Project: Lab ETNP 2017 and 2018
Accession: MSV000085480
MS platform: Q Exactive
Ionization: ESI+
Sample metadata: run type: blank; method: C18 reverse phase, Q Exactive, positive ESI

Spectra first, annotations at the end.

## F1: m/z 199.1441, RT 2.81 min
97.0076 = 0.07; 98.0601 = 0.13 (C5H8NO+); 106.9920 = 0.16; 125.0026 = 0.43; 134.9726 = 0.03; 139.1232 = 0.08 (C8H15N2+ (loss of C2H4O2)); 140.1071 = 1.00 (C8H14NO+ (loss of C2H5NO)); 157.1337 = 0.40 (C8H17N2O+ (loss of C2H2O)); 158.0030 = 0.21; 176.0137 = 0.15; 181.1334 = 0.02; 199.1443 = 0.30 (C10H19N2O2+ precursor)
## F2: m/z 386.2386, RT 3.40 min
87.0442 = 0.29 (C4H7O2+); 89.0599 = 0.51 (C4H9O2+); 103.0391 = 1.00 (C4H7O3+); 103.0758 = 0.05 (C5H11O2+); 107.0705 = 0.05 (C4H11O3+); 131.0705 = 0.11 (C6H11O3+); 133.0862 = 0.61 (C6H13O3+); 147.0655 = 0.16 (C6H11O4+); 162.1878 = 0.04; 163.0959 = 0.07 (C7H15O4+); 175.0972 = 0.06 (C8H15O4+); 177.1124 = 0.15 (C8H17O4+); 191.0907 = 0.06 (C8H15O5+); 207.1230 = 0.09 (C9H19O5+); 235.1195 = 0.10; 313.1853 = 0.07 (C13H29O8+ (loss of C3H7NO)); 323.1725 = 0.08; 338.3093 = 0.05; 341.1816 = 0.67 (C14H29O9+ (loss of C2H7N)); 386.2399 = 0.15 (C16H36NO9+ precursor)
## F3: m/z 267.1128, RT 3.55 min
131.0604 = 0.16 (C8H7N2+); 132.0682 = 0.09; 133.0761 = 0.03; 135.0440 = 0.06 (C8H7O2+); 231.0918 = 0.61 (C16H11N2+ (loss of 2 H2O)); 249.1024 = 1.00 (C16H13N2O+ (loss of H2O)); 267.1133 = 0.16 (C16H15N2O2+ precursor)
## F4: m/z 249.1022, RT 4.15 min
84.9598 = 0.24; 102.9704 = 0.06; 121.9613 = 0.03; 125.9863 = 0.05; 131.0603 = 0.10 (C8H7N2+); 143.9967 = 0.20; 162.0087 = 0.05; 231.0918 = 1.00 (C16H11N2+ (loss of H2O)); 232.0758 = 0.56 (C16H10NO+ (loss of NH3)); 249.1019 = 0.87 (C16H13N2O+ precursor)
## F5: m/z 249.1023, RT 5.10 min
84.9598 = 0.04; 131.0605 = 1.00 (C8H7N2+); 143.9969 = 0.04; 231.0919 = 0.24 (C16H11N2+ (loss of H2O)); 249.1025 = 0.12 (C16H13N2O+ precursor)
## F6: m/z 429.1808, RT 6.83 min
118.0652 = 0.03; 119.0493 = 0.19 (C8H7O+); 133.0284 = 0.03; 135.0443 = 0.03; 149.0598 = 0.73 (C9H9O2+); 161.0709 = 0.03; 206.0965 = 0.03; 219.0917 = 0.05 (C15H11N2+); 220.0993 = 0.03; 231.0918 = 0.97 (C16H11N2+); 232.0762 = 0.08 (C16H10NO+); 233.1087 = 0.07; 247.0867 = 0.93 (C16H11N2O+); 248.0952 = 0.04; 249.1024 = 1.00 (C16H13N2O+); 261.1025 = 0.07 (C17H13N2O+); 263.1181 = 0.05 (C17H15N2O+); 279.1119 = 0.08 (C17H15N2O2+); 347.1185 = 0.05 (C24H15N2O+ (loss of C2H10O3)); 365.1285 = 0.04 (C24H17N2O2+ (loss of C2H8O2)); 379.1447 = 0.09 (C25H19N2O2+ (loss of CH6O2)); 397.1544 = 0.10 (C25H21N2O3+ (loss of CH4O))
## F7: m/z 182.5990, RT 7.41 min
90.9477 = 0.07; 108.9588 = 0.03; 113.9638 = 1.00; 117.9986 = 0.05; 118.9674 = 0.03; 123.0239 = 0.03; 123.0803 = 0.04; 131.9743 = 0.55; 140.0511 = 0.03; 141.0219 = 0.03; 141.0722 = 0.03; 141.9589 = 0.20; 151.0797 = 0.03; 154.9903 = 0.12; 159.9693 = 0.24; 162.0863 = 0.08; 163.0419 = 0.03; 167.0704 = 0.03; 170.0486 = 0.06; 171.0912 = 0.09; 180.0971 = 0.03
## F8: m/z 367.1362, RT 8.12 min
140.0688 = 0.01; 195.0629 = 0.22 (C8H12NaO4+); 281.0997 = 0.30 (C12H18NaO6+ (loss of C4H6O2)); 367.1366 = 1.00 (C16H24NaO8+ precursor)
## F9: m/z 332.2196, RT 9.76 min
83.0858 = 0.02 (C6H11+); 85.0899 = 0.01; 91.0543 = 0.09 (C7H7+); 93.0696 = 0.02 (C7H9+); 95.0854 = 0.03 (C7H11+); 99.0443 = 0.01 (C5H7O2+); 107.0857 = 0.03 (C8H11+); 109.1012 = 0.03 (C8H13+); 119.0858 = 0.01 (C9H11+); 121.1010 = 0.02 (C9H13+); 121.8427 = 0.02; 135.1168 = 0.13 (C10H15+); 191.1796 = 0.05 (C14H23+); 209.1895 = 0.02 (C14H25O+); 233.8071 = 0.02; 240.2689 = 0.04; 310.1381 = 0.01; 332.2198 = 1.00 (C18H31NNaO3+ precursor)
## F10: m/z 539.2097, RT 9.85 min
195.0628 = 0.23 (C8H12NaO4+); 281.0997 = 0.41 (C12H18NaO6+); 367.1366 = 0.23 (C16H24NaO8+); 453.1727 = 0.12 (C20H30NaO10+ (loss of C4H6O2)); 539.2099 = 1.00 (C24H36NaO12+ precursor)
## F11: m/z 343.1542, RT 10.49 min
81.0700 = 0.09 (C6H9+); 83.0856 = 0.06 (C6H11+); 95.0494 = 0.02; 95.0855 = 0.05 (C7H11+); 97.1012 = 0.08 (C7H13+); 105.0336 = 0.78 (C7H5O+); 109.1016 = 0.04 (C8H13+); 111.1168 = 0.04; 119.0854 = 0.02; 121.1012 = 0.02; 123.1167 = 0.04 (C9H15+); 125.1327 = 0.02; 133.1012 = 0.03; 141.1276 = 0.07 (C9H17O+); 163.0755 = 1.00 (C10H11O2+); 245.2269 = 0.06; 253.2526 = 0.03; 263.2373 = 0.06; 281.2469 = 0.04; 298.2743 = 0.32; 299.2583 = 0.21; 302.0789 = 0.05
## F12: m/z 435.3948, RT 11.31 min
95.0857 = 0.02; 109.1012 = 0.10 (C8H13+); 137.0963 = 0.03; 154.1227 = 1.00 (C9H16NO+); 171.1492 = 0.67 (C9H19N2O+); 418.3680 = 0.02; 435.3990 = 0.02 (C27H51N2O2+ precursor)
## F13: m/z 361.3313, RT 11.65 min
76.0739 = 0.08; 81.0701 = 0.11 (C6H9+); 83.0603 = 0.11; 85.1013 = 0.36 (C6H13+); 89.0598 = 1.00; 101.9262 = 0.08; 133.0861 = 0.17; 151.0967 = 0.38 (C6H15O4+); 207.0406 = 0.11; 258.8460 = 0.10; 272.0042 = 0.09; 345.7836 = 0.09; 346.0558 = 0.14
## F14: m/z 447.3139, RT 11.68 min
77.0058 = 0.03; 85.1013 = 0.46 (C6H13+); 95.0857 = 0.03; 99.1168 = 0.05 (C7H15+); 105.0005 = 1.00 (C3H5O2S+); 109.0647 = 0.03; 109.1012 = 0.03; 123.0109 = 0.02; 123.0808 = 0.02; 127.1484 = 0.03; 169.1963 = 0.03; 177.0217 = 0.22 (C6H9O4S+); 187.9092 = 0.02; 195.0325 = 0.04; 223.0665 = 0.02; 279.1663 = 0.03; 293.9294 = 0.02

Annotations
F1 (199.1441): Ion formula C10H19N2O2+; adduct and structure open. Another ion of the same compound would help confirm this.
F2 (386.2386): Likely formula C16H32O9 ([M+NH4]+, ion C16H36NO9+).
Chance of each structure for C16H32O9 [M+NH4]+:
CCOC(=O)COCCOCCOCCOCCOCCOCCO (0.14)
not listed (0.86)
F3 (267.1128): Likely formula C16H14N2O2 ([M+H]+, ion C16H15N2O2+). Confidence 0.97.
F4 (249.1022): Ion formula C16H13N2O+; adduct and structure open.
F5 (249.1023): Ion formula C16H13N2O+; adduct and structure open.
Chance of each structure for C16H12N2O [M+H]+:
2-phenyl-1-quinoxalin-2-ylethanone, O=C(Cc1ccccc1)c1cnc2ccccc2n1 (0.09)
OCc1ccccc1C#Cc1ccnc2[nH]ccc12 (0.03)
not listed (0.88)
F6 (429.1808): Likely formula C26H24N2O4 ([M+H]+, ion C26H25N2O4+). Confidence 0.94.
F7 (182.5990): Unknown.
F8 (367.1362): Ion formula C16H24NaO8+; adduct and structure open. Confidence 0.99.
F9 (332.2196): Ion formula C18H31NNaO3+; adduct and structure open. Another ion of the same compound would help confirm this. Confidence 0.97.
F10 (539.2097): Ion formula C24H36NaO12+; adduct and structure open. Confidence 1.00.
F11 (343.1542): Ion formula C20H23O5+; adduct and structure open.
Chance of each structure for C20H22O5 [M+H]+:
Di(propylene glycol) dibenzoate, CC(COCC(C)OC(=O)c1ccccc1)OC(=O)c1ccccc1 (0.30)
2-(2-benzoyloxypropoxy)propyl benzoate, CC(COC(=O)c1ccccc1)OCC(C)OC(=O)c1ccccc1 (0.22)
3-(3-benzoyloxypropoxy)propyl benzoate, O=C(OCCCOCCCOC(=O)c1ccccc1)c1ccccc1 (0.12)
2-(1-benzoyloxypropan-2-yloxy)propyl benzoate, CC(COC(=O)c1ccccc1)OC(C)COC(=O)c1ccccc1 (0.06)
not listed (0.30)
F12 (435.3948): Ion formula C27H51N2O2+; adduct and structure open. Confidence 1.00.
F13 (361.3313): Likely formula C21H44O4 ([M+H]+, ion C21H45O4+). Likely class: Organooxygen compounds.
Chance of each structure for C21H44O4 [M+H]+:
2-[2-(2-pentadecoxyethoxy)ethoxy]ethanol, CCCCCCCCCCCCCCCOCCOCCOCCO (0.46)
not listed (0.54)
F14 (447.3139): Likely formula C24H46O5S ([M+H]+, ion C24H47O5S+).
